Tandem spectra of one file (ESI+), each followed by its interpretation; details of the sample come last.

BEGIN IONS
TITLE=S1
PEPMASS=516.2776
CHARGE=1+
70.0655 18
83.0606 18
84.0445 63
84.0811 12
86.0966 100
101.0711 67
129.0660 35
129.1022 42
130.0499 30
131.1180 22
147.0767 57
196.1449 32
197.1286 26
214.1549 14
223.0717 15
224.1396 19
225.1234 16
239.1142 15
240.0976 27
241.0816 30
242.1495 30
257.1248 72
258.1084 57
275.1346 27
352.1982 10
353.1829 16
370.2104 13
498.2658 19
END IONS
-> Ion C21H38N7O8+, likely [M+H]+ of C21H37N7O8; structure open. (p = 0.92). Eluted at 0.4 min.
Annotated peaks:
- 498.2658 = C21H36N7O7+ loss of H2O
- 353.1829 = C16H25N4O5+
- 275.1346 = C10H19N4O5+
- 258.1084 = C10H16N3O5+
- 257.1248 = C10H17N4O4+
- 242.1495 = C11H20N3O3+
- 241.0816 = C10H13N2O5+
- 240.0976 = C10H14N3O4+
- 239.1142 = C10H15N4O3+
- 225.1234 = C11H17N2O3+
- 224.1396 = C11H18N3O2+
- 223.0717 = C10H11N2O4+
- 214.1549 = C10H20N3O2+
- 197.1286 = C10H17N2O2+
- 196.1449 = C10H18N3O+
- 147.0767 = C5H11N2O3+
- 131.1180 = C6H15N2O+
- 130.0499 = C5H8NO3+
- 129.1022 = C6H13N2O+
- 129.0660 = C5H9N2O2+
- 101.0711 = C4H9N2O+
- 86.0966 = C5H12N+
- 84.0811 = C5H10N+
- 84.0445 = C4H6NO+
- 83.0606 = C4H7N2+
- 70.0655 = C4H8N+

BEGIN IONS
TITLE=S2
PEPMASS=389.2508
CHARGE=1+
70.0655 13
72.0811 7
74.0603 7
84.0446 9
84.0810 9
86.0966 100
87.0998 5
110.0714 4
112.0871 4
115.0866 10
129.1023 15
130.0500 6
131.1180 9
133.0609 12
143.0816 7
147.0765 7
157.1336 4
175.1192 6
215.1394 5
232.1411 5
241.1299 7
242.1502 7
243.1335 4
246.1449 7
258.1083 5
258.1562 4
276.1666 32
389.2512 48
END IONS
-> Best ion formula, uncertain: C16H33N6O5+. (p = 0.62). Eluted at 0.4 min.
Annotated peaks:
- 389.2512 = C16H33N6O5+ (precursor)
- 276.1666 = C10H22N5O4+
- 258.1083 = C10H16N3O5+
- 246.1449 = C10H20N3O4+
- 242.1502 = C11H20N3O3+
- 241.1299 = C10H17N4O3+
- 232.1411 = C8H18N5O3+
- 215.1394 = C10H19N2O3+
- 175.1192 = C6H15N4O2+
- 157.1336 = C8H17N2O+
- 147.0765 = C5H11N2O3+
- 143.0816 = C6H11N2O2+
- 133.0609 = C4H9N2O3+
- 131.1180 = C6H15N2O+
- 130.0500 = C5H8NO3+
- 129.1023 = C6H13N2O+
- 115.0866 = C5H11N2O+
- 86.0966 = C5H12N+
- 84.0810 = C5H10N+
- 84.0446 = C4H6NO+
- 74.0603 = C3H8NO+
- 72.0811 = C4H10N+
- 70.0655 = C4H8N+

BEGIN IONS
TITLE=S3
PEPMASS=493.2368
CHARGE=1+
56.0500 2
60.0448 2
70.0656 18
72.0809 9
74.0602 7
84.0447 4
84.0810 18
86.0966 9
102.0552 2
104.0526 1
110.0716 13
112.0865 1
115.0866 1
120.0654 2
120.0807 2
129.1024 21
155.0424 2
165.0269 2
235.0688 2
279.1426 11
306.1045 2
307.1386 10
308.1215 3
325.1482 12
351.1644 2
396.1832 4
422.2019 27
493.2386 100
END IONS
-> Ion C20H34N6NaO7+, likely [M+Na]+ of C20H34N6O7; structure open. Class: Polypeptides. (p = 0.91). Eluted at 0.4 min.
Annotated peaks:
- 493.2386 = C20H34N6NaO7+ (precursor)
- 422.2019 = C17H29N5NaO6+ loss of C3H5NO
- 351.1644 = C14H24N4NaO5+
- 307.1386 = C12H20N4NaO4+
- 306.1045 = C9H16N5O7+
- 279.1426 = C11H20N4NaO3+
- 235.0688 = C9H12N2NaO4+
- 165.0269 = C5H6N2NaO3+
- 155.0424 = C4H8N2NaO3+
- 129.1024 = C6H13N2O+
- 120.0807 = C8H10N+
- 120.0654 = C4H10NO3+
- 115.0866 = C5H11N2O+
- 112.0865 = C5H10N3+
- 110.0716 = C5H8N3+
- 102.0552 = C4H8NO2+
- 86.0966 = C5H12N+
- 84.0810 = C5H10N+
- 84.0447 = C4H6NO+
- 74.0602 = C3H8NO+
- 72.0809 = C4H10N+
- 70.0656 = C4H8N+
- 60.0448 = C2H6NO+
- 56.0500 = C3H6N+

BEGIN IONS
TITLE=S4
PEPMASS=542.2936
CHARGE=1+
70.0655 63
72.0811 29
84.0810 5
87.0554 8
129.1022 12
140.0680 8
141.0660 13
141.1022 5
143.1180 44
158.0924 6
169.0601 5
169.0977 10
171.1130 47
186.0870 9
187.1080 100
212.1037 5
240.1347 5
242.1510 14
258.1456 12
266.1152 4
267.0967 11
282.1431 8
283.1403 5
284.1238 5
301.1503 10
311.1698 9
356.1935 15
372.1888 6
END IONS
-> Ion C23H40N7O8+, likely [M+H]+ of C23H39N7O8; structure open. Class: Polypeptides. (p = 0.90). Eluted at 0.5 min.
Annotated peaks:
- 372.1888 = C15H26N5O6+
- 356.1935 = C15H26N5O5+
- 311.1698 = C13H27O8+
- 301.1503 = C12H21N4O5+
- 284.1238 = C12H18N3O5+
- 283.1403 = C12H19N4O4+
- 266.1152 = C13H12N7+
- 242.1510 = C11H20N3O3+
- 240.1347 = C11H18N3O3+
- 212.1037 = C9H14N3O3+
- 187.1080 = C8H15N2O3+
- 186.0870 = C7H12N3O3+
- 171.1130 = C8H15N2O2+
- 169.0977 = C8H13N2O2+
- 169.0601 = C7H9N2O3+
- 158.0924 = C6H12N3O2+
- 143.1180 = C7H15N2O+
- 141.1022 = C7H13N2O+
- 141.0660 = C6H9N2O2+
- 129.1022 = C6H13N2O+
- 87.0554 = C3H7N2O+
- 84.0810 = C5H10N+
- 72.0811 = C4H10N+
- 70.0655 = C4H8N+

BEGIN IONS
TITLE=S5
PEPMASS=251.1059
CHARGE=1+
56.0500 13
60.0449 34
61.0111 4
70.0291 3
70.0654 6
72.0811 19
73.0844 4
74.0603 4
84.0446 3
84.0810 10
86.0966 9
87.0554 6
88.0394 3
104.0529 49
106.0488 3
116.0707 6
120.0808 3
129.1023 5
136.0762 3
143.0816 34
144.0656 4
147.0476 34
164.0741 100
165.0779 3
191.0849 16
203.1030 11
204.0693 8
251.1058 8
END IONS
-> Ion C9H19N2O4S+, likely [M+H]+ of C9H18N2O4S; structure open. Class: Carboxylic acids and derivatives. (p = 0.99). Eluted at 0.6 min.
Chance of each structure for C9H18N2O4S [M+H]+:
- 0.19 COC(=O)C(CCSC)NC(=O)C(N)CO (in silico)
- 0.81 something else
Annotated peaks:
- 251.1058 = C9H19N2O4S+ (precursor)
- 204.0693 = C8H14NO3S+ loss of CH5NO
- 203.1030 = C8H15N2O4+ loss of CH4S
- 191.0849 = C7H15N2O2S+ loss of C2H4O2
- 164.0741 = C6H14NO2S+ loss of C3H5NO2
- 147.0476 = C6H11O2S+
- 144.0656 = C6H10NO3+
- 143.0816 = C6H11N2O2+
- 129.1023 = C6H13N2O+
- 116.0707 = C5H10NO2+
- 104.0529 = C4H10NS+
- 87.0554 = C3H7N2O+
- 86.0966 = C5H12N+
- 84.0810 = C5H10N+
- 74.0603 = C3H8NO+
- 72.0811 = C4H10N+
- 70.0654 = C4H8N+
- 61.0111 = C2H5S+
- 60.0449 = C2H6NO+
- 56.0500 = C3H6N+

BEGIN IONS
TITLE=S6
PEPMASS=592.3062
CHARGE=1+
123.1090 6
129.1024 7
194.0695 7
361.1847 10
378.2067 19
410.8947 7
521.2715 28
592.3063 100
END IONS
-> Ion C25H43N7NaO8+, likely [M+Na]+ of C25H43N7O8; structure open. Class: Polypeptides. Another ion of the same compound would help confirm this. (p = 0.91). Eluted at 0.7 min.
Annotated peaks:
- 592.3063 = C25H43N7NaO8+ (precursor)
- 194.0695 = C10H9N3Na+
- 129.1024 = C6H13N2O+

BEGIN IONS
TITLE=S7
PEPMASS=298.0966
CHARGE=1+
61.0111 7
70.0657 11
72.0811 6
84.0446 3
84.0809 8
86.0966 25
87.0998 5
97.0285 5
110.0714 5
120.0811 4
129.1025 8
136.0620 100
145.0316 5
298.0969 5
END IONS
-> Tentative: 5'-methylthioadenosine (C11H15N5O3S, [M+H]+), CSCC1OC(n2cnc3c(N)ncnc32)C(O)C1O, or a close isomer. Eluted at 0.7 min.
Annotated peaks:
- 298.0969 = C11H16N5O3S+ (precursor)
- 145.0316 = C6H9O2S+
- 136.0620 = C5H6N5+
- 97.0285 = C5H5O2+
- 61.0111 = C2H5S+

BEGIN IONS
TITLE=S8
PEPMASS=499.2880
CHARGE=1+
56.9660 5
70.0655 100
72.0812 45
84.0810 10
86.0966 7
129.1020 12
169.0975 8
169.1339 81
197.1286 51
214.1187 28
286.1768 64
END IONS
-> Ion C22H39N6O7+, likely [M+H]+ of C22H38N6O7; structure open. Class: Polypeptides. (p = 0.96). Eluted at 0.9 min.
Annotated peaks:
- 286.1768 = C13H24N3O4+
- 214.1187 = C9H16N3O3+
- 197.1286 = C10H17N2O2+
- 169.1339 = C9H17N2O+
- 169.0975 = C8H13N2O2+
- 129.1020 = C6H13N2O+
- 86.0966 = C5H12N+
- 84.0810 = C5H10N+
- 72.0812 = C4H10N+
- 70.0655 = C4H8N+

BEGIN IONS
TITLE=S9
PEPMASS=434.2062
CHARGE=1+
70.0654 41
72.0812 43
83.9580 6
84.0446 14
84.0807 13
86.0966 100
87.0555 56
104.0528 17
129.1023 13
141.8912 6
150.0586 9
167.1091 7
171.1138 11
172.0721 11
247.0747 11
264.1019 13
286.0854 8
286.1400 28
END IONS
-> Ion C17H32N5O6S+, likely [M+H]+ of C17H31N5O6S; structure open. (p = 0.98). Eluted at 1.2 min.
Chance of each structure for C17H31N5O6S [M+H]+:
- 0.08 CSCCC(NC(=O)C(CC(N)=O)NC(=O)CNC(=O)C(N)CC(C)C)C(=O)O (in silico)
- 0.03 CCC(C)C(N)C(=O)NCC(=O)NC(CC(N)=O)C(=O)NC(CCSC)C(=O)O (in silico)
- 0.89 something else
Annotated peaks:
- 286.1400 = C12H20N3O5+
- 286.0854 = C11H16N3O4S+
- 264.1019 = C9H18N3O4S+
- 247.0747 = C9H15N2O4S+
- 172.0721 = C6H10N3O3+
- 171.1138 = C8H15N2O2+
- 150.0586 = C5H12NO2S+
- 129.1023 = C6H13N2O+
- 104.0528 = C4H10NS+
- 87.0555 = C3H7N2O+
- 86.0966 = C5H12N+
- 84.0807 = C5H10N+
- 84.0446 = C4H6NO+
- 72.0812 = C4H10N+
- 70.0654 = C4H8N+

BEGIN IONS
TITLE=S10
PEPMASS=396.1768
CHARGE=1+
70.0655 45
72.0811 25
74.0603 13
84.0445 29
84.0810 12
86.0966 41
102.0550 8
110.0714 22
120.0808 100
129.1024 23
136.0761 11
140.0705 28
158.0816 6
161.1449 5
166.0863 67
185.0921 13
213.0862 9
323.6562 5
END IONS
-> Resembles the [M+H]+ spectrum of Glu-Val-Phe (CC(C)C(NC(=O)C(N)CCC(=O)O)C(=O)NC(Cc1ccccc1)C(=O)O, m/z 394.1973); the precursor differs by +O -CH2. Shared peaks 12, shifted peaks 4. So [M+H]+ of C18H25N3O7. Treat the relationship as a lead only. Eluted at 1.2 min.
Annotated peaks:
- 213.0862 = C9H13N2O4+
- 185.0921 = C8H13N2O3+
- 166.0863 = C9H12NO2+
- 158.0816 = C7H12NO3+
- 140.0705 = C7H10NO2+
- 136.0761 = C8H10NO+
- 129.1024 = C6H13N2O+
- 120.0808 = C8H10N+
- 110.0714 = C5H8N3+
- 102.0550 = C4H8NO2+
- 86.0966 = C5H12N+
- 84.0810 = C5H10N+
- 84.0445 = C4H6NO+
- 74.0603 = C3H8NO+
- 72.0811 = C4H10N+
- 70.0655 = C4H8N+

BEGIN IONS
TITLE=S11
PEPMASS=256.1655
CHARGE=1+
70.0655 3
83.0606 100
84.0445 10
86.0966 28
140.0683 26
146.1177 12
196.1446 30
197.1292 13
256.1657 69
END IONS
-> Best ion formula, uncertain: C12H22N3O3+. Another ion of the same compound would help confirm this. (p = 0.89). Eluted at 1.7 min.
Annotated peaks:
- 256.1657 = C12H22N3O3+ (precursor)
- 197.1292 = C10H17N2O2+ loss of C2H5NO
- 196.1446 = C10H18N3O+ loss of C2H4O2
- 146.1177 = C7H16NO2+
- 86.0966 = C5H12N+
- 84.0445 = C4H6NO+
- 83.0606 = C4H7N2+

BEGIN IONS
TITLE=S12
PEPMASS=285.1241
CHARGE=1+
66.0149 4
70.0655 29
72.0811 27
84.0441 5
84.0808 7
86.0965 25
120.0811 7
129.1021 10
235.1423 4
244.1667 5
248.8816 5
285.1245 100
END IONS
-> Ion C11H22N2NaO3S+, likely [M+Na]+ of C11H22N2O3S; structure open. Class: Carboxylic acids and derivatives. Another ion of the same compound would help confirm this. (p = 0.91). Eluted at 1.9 min.
Annotated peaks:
- 285.1245 = C11H22N2NaO3S+ (precursor)
- 235.1423 = C11H20N2NaO2+ loss of H2OS
- 129.1021 = C6H13N2O+
- 120.0811 = C8H10N+
- 86.0965 = C5H12N+
- 84.0808 = C5H10N+
- 84.0441 = C4H6NO+
- 72.0811 = C4H10N+
- 70.0655 = C4H8N+

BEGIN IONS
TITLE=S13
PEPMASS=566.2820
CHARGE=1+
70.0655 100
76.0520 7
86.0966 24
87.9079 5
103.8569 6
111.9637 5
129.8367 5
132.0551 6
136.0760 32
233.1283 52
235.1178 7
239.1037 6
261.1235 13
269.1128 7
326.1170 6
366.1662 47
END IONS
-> Ion C26H40N5O9+, likely [M+H]+ of C26H39N5O9; structure open. Class: Polypeptides. (p = 0.91). Eluted at 1.9 min.
Annotated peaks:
- 366.1662 = C17H24N3O6+
- 269.1128 = C12H17N2O5+
- 261.1235 = C14H17N2O3+
- 239.1037 = C11H15N2O4+
- 235.1178 = C10H19O6+
- 233.1283 = C13H17N2O2+
- 136.0760 = C8H10NO+
- 132.0551 = C7H6N3+
- 86.0966 = C5H12N+
- 70.0655 = C4H8N+

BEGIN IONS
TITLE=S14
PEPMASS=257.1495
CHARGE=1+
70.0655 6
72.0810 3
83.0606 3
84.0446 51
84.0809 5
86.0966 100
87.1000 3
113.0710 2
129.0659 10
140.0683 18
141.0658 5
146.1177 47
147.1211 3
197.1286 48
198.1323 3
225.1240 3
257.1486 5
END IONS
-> Ion C12H21N2O4+, likely [M+H]+ of C12H20N2O4; structure open. Class: Carboxylic acids and derivatives. (p = 0.71). Eluted at 2.1 min.
Chance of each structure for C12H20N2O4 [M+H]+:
- 0.18 Pyroglutamylleucine methyl ester, COC(=O)C(CC(C)C)NC(=O)C1CCC(=O)N1
- 0.82 something else
Annotated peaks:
- 257.1486 = C12H21N2O4+ (precursor)
- 197.1286 = C10H17N2O2+ loss of C2H4O2
- 146.1177 = C7H16NO2+
- 141.0658 = C6H9N2O2+
- 129.0659 = C5H9N2O2+
- 86.0966 = C5H12N+
- 84.0809 = C5H10N+
- 84.0446 = C4H6NO+
- 70.0655 = C4H8N+

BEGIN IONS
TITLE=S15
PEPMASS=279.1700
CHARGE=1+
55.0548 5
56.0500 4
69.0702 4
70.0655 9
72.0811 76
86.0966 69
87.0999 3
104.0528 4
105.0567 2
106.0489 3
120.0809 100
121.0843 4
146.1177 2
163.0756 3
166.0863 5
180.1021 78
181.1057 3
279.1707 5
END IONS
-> Composition C15H23N2O3+; not identified further. Class: Carboxylic acids and derivatives. (p = 1.00). Eluted at 2.8 min.
Annotated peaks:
- 279.1707 = C15H23N2O3+ (precursor)
- 180.1021 = C10H14NO2+ loss of C5H9NO
- 166.0863 = C9H12NO2+
- 120.0809 = C8H10N+
- 86.0966 = C5H12N+
- 72.0811 = C4H10N+
- 70.0655 = C4H8N+
- 55.0548 = C4H7+

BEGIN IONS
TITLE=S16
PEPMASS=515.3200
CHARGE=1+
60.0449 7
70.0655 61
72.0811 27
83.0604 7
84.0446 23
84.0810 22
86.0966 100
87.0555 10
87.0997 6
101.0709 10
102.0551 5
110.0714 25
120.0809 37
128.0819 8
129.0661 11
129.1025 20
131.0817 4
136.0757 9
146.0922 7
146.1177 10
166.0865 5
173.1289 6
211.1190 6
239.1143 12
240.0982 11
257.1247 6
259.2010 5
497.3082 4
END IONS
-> Ion C23H43N6O7+, likely [M+H]+ of C23H42N6O7; structure open. (p = 0.92). Eluted at 3.1 min.
Annotated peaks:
- 497.3082 = C23H41N6O6+ loss of H2O
- 259.2010 = C13H27N2O3+
- 257.1247 = C10H17N4O4+
- 240.0982 = C10H14N3O4+
- 239.1143 = C10H15N4O3+
- 211.1190 = C9H15N4O2+
- 173.1289 = C8H17N2O2+
- 166.0865 = C9H12NO2+
- 146.1177 = C7H16NO2+
- 146.0922 = C5H12N3O2+
- 136.0757 = C8H10NO+
- 131.0817 = C5H11N2O2+
- 129.1025 = C6H13N2O+
- 129.0661 = C5H9N2O2+
- 128.0819 = C5H10N3O+
- 120.0809 = C8H10N+
- 110.0714 = C5H8N3+
- 102.0551 = C4H8NO2+
- 101.0709 = C4H9N2O+
- 87.0555 = C3H7N2O+
- 86.0966 = C5H12N+
- 84.0810 = C5H10N+
- 84.0446 = C4H6NO+
- 83.0604 = C4H7N2+
- 72.0811 = C4H10N+
- 70.0655 = C4H8N+
- 60.0449 = C2H6NO+

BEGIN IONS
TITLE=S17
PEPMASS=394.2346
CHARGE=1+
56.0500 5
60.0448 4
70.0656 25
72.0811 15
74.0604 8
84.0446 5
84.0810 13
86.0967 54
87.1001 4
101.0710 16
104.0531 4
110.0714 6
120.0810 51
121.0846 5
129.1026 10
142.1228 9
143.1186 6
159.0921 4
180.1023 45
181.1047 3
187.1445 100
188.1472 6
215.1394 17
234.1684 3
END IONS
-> Ion C20H32N3O5+, likely [M+H]+ of C20H31N3O5; structure open. (p = 0.97). Eluted at 3.3 min.
Chance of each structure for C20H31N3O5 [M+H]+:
- 0.12 COC(=O)C(Cc1ccccc1)NC(=O)C(CC(C)C)NC(=O)C(N)C(C)O (in silico)
- 0.05 CCC(C)C(NC(=O)C(N)C(C)O)C(=O)NC(Cc1ccccc1)C(=O)OC (in silico)
- 0.83 something else
Annotated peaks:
- 215.1394 = C10H19N2O3+
- 187.1445 = C9H19N2O2+
- 180.1023 = C10H14NO2+
- 143.1186 = C7H15N2O+
- 142.1228 = C8H16NO+
- 129.1026 = C6H13N2O+
- 120.0810 = C8H10N+
- 110.0714 = C5H8N3+
- 101.0710 = C4H9N2O+
- 86.0967 = C5H12N+
- 84.0810 = C5H10N+
- 84.0446 = C4H6NO+
- 74.0604 = C3H8NO+
- 72.0811 = C4H10N+
- 70.0656 = C4H8N+
- 56.0500 = C3H6N+

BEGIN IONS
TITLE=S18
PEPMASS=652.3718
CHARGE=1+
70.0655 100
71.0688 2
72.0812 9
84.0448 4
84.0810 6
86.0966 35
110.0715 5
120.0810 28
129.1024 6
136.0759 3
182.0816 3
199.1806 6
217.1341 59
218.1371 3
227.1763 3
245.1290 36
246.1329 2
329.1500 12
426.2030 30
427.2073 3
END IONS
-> Ion C35H50N5O7+, likely [M+H]+ of C35H49N5O7; structure open. (p = 0.91). Eluted at 3.6 min.
Annotated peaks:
- 426.2030 = C23H28N3O5+
- 329.1500 = C18H21N2O4+
- 245.1290 = C14H17N2O2+
- 217.1341 = C13H17N2O+
- 199.1806 = C11H23N2O+
- 129.1024 = C6H13N2O+
- 120.0810 = C8H10N+
- 110.0715 = C5H8N3+
- 86.0966 = C5H12N+
- 84.0810 = C5H10N+
- 72.0812 = C4H10N+
- 70.0655 = C4H8N+

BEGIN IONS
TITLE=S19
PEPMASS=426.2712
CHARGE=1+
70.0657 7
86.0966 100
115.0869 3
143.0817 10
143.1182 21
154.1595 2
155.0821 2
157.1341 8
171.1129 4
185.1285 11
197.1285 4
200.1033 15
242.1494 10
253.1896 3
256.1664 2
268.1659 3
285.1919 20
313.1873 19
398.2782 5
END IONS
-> Ion C20H36N5O5+, likely [M+H]+ of C20H35N5O5; structure open. Class: Carboxylic acids and derivatives. (p = 0.97). Eluted at 4.0 min.
Annotated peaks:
- 398.2782 = C19H36N5O4+ loss of CO
- 313.1873 = C14H25N4O4+
- 285.1919 = C13H25N4O3+
- 242.1494 = C11H20N3O3+
- 200.1033 = C8H14N3O3+
- 185.1285 = C9H17N2O2+
- 157.1341 = C8H17N2O+
- 143.1182 = C7H15N2O+
- 143.0817 = C6H11N2O2+
- 86.0966 = C5H12N+
- 70.0657 = C4H8N+

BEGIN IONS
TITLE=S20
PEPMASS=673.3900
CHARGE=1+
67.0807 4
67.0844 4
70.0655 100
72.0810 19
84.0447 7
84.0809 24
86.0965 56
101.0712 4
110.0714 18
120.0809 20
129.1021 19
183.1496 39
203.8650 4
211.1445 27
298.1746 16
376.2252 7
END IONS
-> Ion C34H53N6O8+, likely [M+H]+ of C34H52N6O8; structure open. (p = 0.98). Eluted at 4.4 min.
Annotated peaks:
- 211.1445 = C11H19N2O2+
- 183.1496 = C10H19N2O+
- 129.1021 = C6H13N2O+
- 120.0809 = C8H10N+
- 110.0714 = C5H8N3+
- 86.0965 = C5H12N+
- 84.0809 = C5H10N+
- 84.0447 = C4H6NO+
- 72.0810 = C4H10N+
- 70.0655 = C4H8N+

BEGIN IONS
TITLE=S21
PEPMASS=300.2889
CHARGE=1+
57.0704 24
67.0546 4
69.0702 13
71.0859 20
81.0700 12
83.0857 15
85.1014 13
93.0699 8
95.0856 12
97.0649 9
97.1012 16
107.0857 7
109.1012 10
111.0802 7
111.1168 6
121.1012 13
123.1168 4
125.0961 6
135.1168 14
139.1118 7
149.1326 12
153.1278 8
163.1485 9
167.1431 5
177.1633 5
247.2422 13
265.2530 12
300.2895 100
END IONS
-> Composition C18H38NO2+; not identified further. Class: Fatty Acyls. (p = 1.00). Eluted at 5.0 min.
Annotated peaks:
- 300.2895 = C18H38NO2+ (precursor)
- 265.2530 = C18H33O+ loss of H2O + NH3
- 247.2422 = C18H31+ loss of 2 H2O + NH3
- 163.1485 = C12H19+
- 153.1278 = C10H17O+
- 149.1326 = C11H17+
- 139.1118 = C9H15O+
- 135.1168 = C10H15+
- 125.0961 = C8H13O+
- 123.1168 = C9H15+
- 121.1012 = C9H13+
- 111.1168 = C8H15+
- 111.0802 = C7H11O+
- 109.1012 = C8H13+
- 107.0857 = C8H11+
- 97.1012 = C7H13+
- 97.0649 = C6H9O+
- 95.0856 = C7H11+
- 93.0699 = C7H9+
- 85.1014 = C6H13+
- 83.0857 = C6H11+
- 81.0700 = C6H9+
- 71.0859 = C5H11+
- 69.0702 = C5H9+
- 67.0546 = C5H7+
- 57.0704 = C4H9+

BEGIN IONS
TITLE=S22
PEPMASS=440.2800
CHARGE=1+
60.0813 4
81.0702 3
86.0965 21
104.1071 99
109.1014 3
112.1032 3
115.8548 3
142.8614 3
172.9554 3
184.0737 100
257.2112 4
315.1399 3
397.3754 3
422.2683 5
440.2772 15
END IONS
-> Formula only (level 4): C27H37NO4, [M+H]+. Eluted at 5.0 min.
Annotated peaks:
- 440.2772 = C27H38NO4+ (precursor)
- 422.2683 = C27H36NO3+ loss of H2O
- 257.2112 = C15H29O3+
- 184.0737 = C9H12O4+•
- 104.1071 = C5H14NO+
- 86.0965 = C5H12N+

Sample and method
Organism: Mus musculus
Mass spectrometer: Q Exactive
Study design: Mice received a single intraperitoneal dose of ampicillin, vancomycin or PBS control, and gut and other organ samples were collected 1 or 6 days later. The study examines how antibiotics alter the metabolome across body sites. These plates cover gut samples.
This injection: extract: methanol-water (1:1); material: stomach; method: reverse phase C18, positive ESI, Q Exactive
Data set: ABX 3D Mouse Plates 1-16
